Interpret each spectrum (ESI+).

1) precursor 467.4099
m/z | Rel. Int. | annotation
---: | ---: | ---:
81.0703 | 17 | C6H9+
85.0287 | 51 | C4H5O2+
95.0849 | 32 | C7H11+
109.1003 | 30 | C8H13+
121.1011 | 26 | C9H13+
135.1163 | 28 | C10H15+
155.1430 | 19 | C10H19O+
307.2595 | 17 | 
373.3460 | 25 | C26H45O+ (C3H10O3 lost)
391.3559 | 23 | C26H47O2+ (C3H8O2 lost)
431.3882 | 100 | C29H51O2+ (2 H2O lost)
432.3911 | 33 | 
449.3999 | 71 | 
450.4037 | 19 | 
Assignment: C29H55O4+; most likely C29H54O4 as [M+H]+. No structure assigned. Observed at 9.3 min.

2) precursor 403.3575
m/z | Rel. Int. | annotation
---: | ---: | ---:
81.0701 | 14 | C6H9+
85.0285 | 81 | C4H5O2+
93.0705 | 8 | C7H9+
95.0853 | 33 | C7H11+
107.0851 | 10 | C8H11+
109.1008 | 21 | C8H13+
113.0596 | 14 | C6H9O2+
121.1012 | 13 | C9H13+
123.1163 | 11 | C9H15+
133.1000 | 10 | C10H13+
135.1165 | 14 | C10H15+
147.1163 | 8 | C11H15+
345.3139 | 9 | C24H41O+ (C3H6O lost)
403.3575 | 100 | C27H47O2+ precursor
Assignment: Tentative composition C27H47O2+. Observed at 9.5 min.

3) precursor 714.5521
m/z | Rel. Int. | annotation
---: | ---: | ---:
234.2221 | 22 | 
248.2371 | 45 | C17H30N+
249.2416 | 10 | 
250.2548 | 12 | 
262.2529 | 100 | C18H32N+
263.2559 | 21 | 
280.2625 | 19 | C18H34NO+
516.4820 | 49 | 
517.4864 | 13 | 
534.4858 | 18 | C34H64NO3+
535.4901 | 11 | 
696.5351 | 13 | 
697.5447 | 10 | 
711.4406 | 13 | 
Assignment: Ion formula C40H76NO9+; adduct and structure open. Another ion of the same compound would help confirm this. Observed at 10.0 min.

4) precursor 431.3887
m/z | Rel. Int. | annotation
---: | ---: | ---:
81.0700 | 10 | C6H9+
85.0285 | 49 | C4H5O2+
93.0701 | 5 | C7H9+
95.0852 | 17 | C7H11+
107.0856 | 6 | C8H11+
109.1006 | 16 | C8H13+
113.0589 | 9 | C6H9O2+
121.1007 | 8 | C9H13+
123.1164 | 8 | C9H15+
133.1001 | 5 | C10H13+
135.1163 | 9 | C10H15+
149.1317 | 6 | C11H17+
373.3456 | 11 | C26H45O+ (C3H6O lost)
431.3886 | 100 | C29H51O2+ precursor
Assignment: Ion formula C29H51O2+; adduct and structure open. Observed at 10.0 min.

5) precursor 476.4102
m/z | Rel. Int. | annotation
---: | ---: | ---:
112.0767 | 10 | 
124.0760 | 22 | C7H10NO+
128.0710 | 14 | C6H10NO2+
138.0543 | 44 | C7H8NO2+
140.0702 | 22 | C7H10NO2+
150.0899 | 11 | C9H12NO+
154.0490 | 14 | C7H8NO3+
166.0854 | 27 | C9H12NO2+
412.3950 | 13 | 
430.4052 | 18 | 
440.3860 | 19 | C30H50NO+ (2 H2O lost)
458.3990 | 85 | C30H52NO2+ (H2O lost)
459.4041 | 33 | 
476.4090 | 100 | C30H54NO3+ precursor
Assignment: Ion formula C30H54NO3+; adduct and structure open. Observed at 10.2 min.

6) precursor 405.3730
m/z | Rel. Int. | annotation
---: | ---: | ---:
81.0719 | 4 | 
83.0855 | 9 | C6H11+
85.0283 | 55 | C4H5O2+
95.0842 | 12 | 
109.1019 | 8 | 
113.0594 | 16 | C6H9O2+
121.0992 | 6 | 
133.1004 | 6 | C10H13+
135.1140 | 5 | 
137.1337 | 5 | 
329.3197 | 5 | C24H41+ (C3H8O2 lost)
347.3309 | 6 | C24H43O+ (C3H6O lost)
363.3607 | 5 | C25H47O+ (C2H2O lost)
405.3725 | 100 | C27H49O2+ precursor
Assignment: Ion formula C27H49O2+; adduct and structure open. Observed at 11.1 min.
Ranked candidates for C27H48O2 [M+H]+: 2-[(Z)-henicos-12-enyl]-6-methyl-2,3-dihydropyran-4-one, CCCCCCCCC=CCCCCCCCCCCCC1CC(=O)C=C(C)O1 0.23; none of these 0.77

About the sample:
Source given for the study: food metagenome
Mass spectrometer: maXis
Study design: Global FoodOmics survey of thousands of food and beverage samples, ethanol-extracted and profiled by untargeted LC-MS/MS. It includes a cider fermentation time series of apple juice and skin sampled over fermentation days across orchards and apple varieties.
Extract: ethanol-water
Method: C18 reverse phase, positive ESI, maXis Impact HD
Material: food
Dataset: GFOP - Food - Plate1-26;28
